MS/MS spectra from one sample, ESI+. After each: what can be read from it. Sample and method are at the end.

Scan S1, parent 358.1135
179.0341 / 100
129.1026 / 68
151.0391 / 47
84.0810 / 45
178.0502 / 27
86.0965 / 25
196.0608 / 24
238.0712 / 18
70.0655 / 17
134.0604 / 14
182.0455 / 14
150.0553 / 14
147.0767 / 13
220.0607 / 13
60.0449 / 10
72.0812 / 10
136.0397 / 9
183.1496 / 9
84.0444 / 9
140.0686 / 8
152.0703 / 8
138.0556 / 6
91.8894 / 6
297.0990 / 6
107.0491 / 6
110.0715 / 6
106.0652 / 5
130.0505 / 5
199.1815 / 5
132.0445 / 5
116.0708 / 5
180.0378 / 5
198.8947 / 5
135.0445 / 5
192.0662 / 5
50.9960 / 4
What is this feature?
Ion formula C15H20NO9+; adduct and structure open. Class: Carboxylic acids and derivatives. (p = 1.00). Retention time: 34 s.
Annotated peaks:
- 238.0712 C11H12NO5+ (C4H8O4 lost)
- 220.0607 C11H10NO4+ (C4H10O5 lost)
- 196.0608 C9H10NO4+ (C6H10O5 lost)
- 192.0662 C10H10NO3+ (C5H10O6 lost)
- 182.0455 C8H8NO4+ (C7H12O5 lost)
- 179.0341 C9H7O4+ (C6H13NO5 lost)
- 178.0502 C9H8NO3+ (C6H12O6 lost)
- 152.0703 C8H10NO2+
- 151.0391 C8H7O3+
- 150.0553 C8H8NO2+
- 138.0556 C7H8NO2+
- 136.0397 C7H6NO2+
- 135.0445 C8H7O2+
- 134.0604 C8H8NO+
- 132.0445 C8H6NO+
- 130.0505 C5H8NO3+
- 116.0708 C5H10NO2+
- 107.0491 C7H7O+
- 106.0652 C7H8N+
- 86.0965 C5H12N+
- 84.0810 C5H10N+
- 84.0444 C4H6NO+
- 72.0812 C4H10N+
- 70.0655 C4H8N+
- 60.0449 C2H6NO+

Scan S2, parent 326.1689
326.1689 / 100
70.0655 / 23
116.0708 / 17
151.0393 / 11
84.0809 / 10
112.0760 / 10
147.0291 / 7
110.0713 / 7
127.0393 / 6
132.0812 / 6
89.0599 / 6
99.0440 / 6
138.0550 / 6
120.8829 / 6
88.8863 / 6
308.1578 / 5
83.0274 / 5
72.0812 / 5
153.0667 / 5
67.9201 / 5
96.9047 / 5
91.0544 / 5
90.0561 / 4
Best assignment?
C13H25N3NaO5+; most likely C13H25N3O5 as [M+Na]+. No structure assigned. Another ion of the same compound would help confirm this. (p = 0.93). Retention time: 37 s.
Annotated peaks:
- 326.1689 C13H25N3NaO5+ precursor
- 308.1578 C13H23N3NaO4+ (H2O lost)
- 153.0667 C7H9N2O2+ (C6H16NNaO3 lost)
- 151.0393 C8H7O3+ (C5H18N3NaO2 lost)
- 147.0291 C5H7O5+ (C8H18N3Na lost)
- 138.0550 C7H8NO2+ (C6H17N2NaO3 lost)
- 132.0812 C9H10N+ (C4H15N2NaO5 lost)
- 127.0393 C6H7O3+ (C7H18N3NaO2 lost)
- 116.0708 C5H10NO2+
- 112.0760 C6H10NO+
- 110.0713 C5H8N3+
- 99.0440 C5H7O2+
- 91.0544 C7H7+
- 90.0561 C3H8NO2+
- 89.0599 C4H9O2+
- 84.0809 C5H10N+
- 72.0812 C4H10N+
- 70.0655 C4H8N+

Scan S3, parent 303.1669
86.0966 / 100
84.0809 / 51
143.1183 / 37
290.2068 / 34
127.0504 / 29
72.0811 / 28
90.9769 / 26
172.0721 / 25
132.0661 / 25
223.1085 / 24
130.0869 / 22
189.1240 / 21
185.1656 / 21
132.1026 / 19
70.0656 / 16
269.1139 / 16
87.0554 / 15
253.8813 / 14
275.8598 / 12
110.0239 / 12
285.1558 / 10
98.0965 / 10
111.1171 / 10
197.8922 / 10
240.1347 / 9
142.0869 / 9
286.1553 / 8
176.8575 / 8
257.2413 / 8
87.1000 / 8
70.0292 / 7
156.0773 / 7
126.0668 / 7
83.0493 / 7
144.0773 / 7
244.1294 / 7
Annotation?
C12H23N4O5+; most likely C12H22N4O5 as [M+H]+. No structure assigned. (p = 0.95). Retention time: 43 s.
Annotated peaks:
- 285.1558 C12H21N4O4+ (H2O lost)
- 244.1294 C10H18N3O4+ (C2H5NO lost)
- 240.1347 C11H18N3O3+ (CH5NO2 lost)
- 223.1085 C11H15N2O3+ (CH8N2O2 lost)
- 189.1240 C8H17N2O3+ (C4H6N2O2 lost)
- 185.1656 C10H21N2O+ (C2H2N2O4 lost)
- 172.0721 C6H10N3O3+ (C6H13NO2 lost)
- 156.0773 C6H10N3O2+ (C6H13NO3 lost)
- 144.0773 C5H10N3O2+ (C7H13NO3 lost)
- 143.1183 C7H15N2O+ (C5H8N2O4 lost)
- 142.0869 C7H12NO2+ (C5H11N3O3 lost)
- 132.1026 C6H14NO2+ (C6H9N3O3 lost)
- 132.0661 C5H10NO3+ (C7H13N3O2 lost)
- 130.0869 C6H12NO2+ (C6H11N3O3 lost)
- 127.0504 C5H7N2O2+ (C7H16N2O3 lost)
- 126.0668 C5H8N3O+ (C7H15NO4 lost)
- 111.1171 C8H15+ (C4H8N4O5 lost)
- 110.0239 C5H4NO2+ (C7H19N3O3 lost)
- 98.0965 C6H12N+
- 87.0554 C3H7N2O+
- 86.0966 C5H12N+
- 84.0809 C5H10N+
- 83.0493 C5H7O+
- 72.0811 C4H10N+
- 70.0656 C4H8N+
- 70.0292 C3H4NO+

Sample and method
Source: Homo sapiens
Instrument: Q Exactive
Preparation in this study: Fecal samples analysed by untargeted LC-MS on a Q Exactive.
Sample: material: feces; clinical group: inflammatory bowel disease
Dataset: IBD Stool Samples Metabolomics
Repository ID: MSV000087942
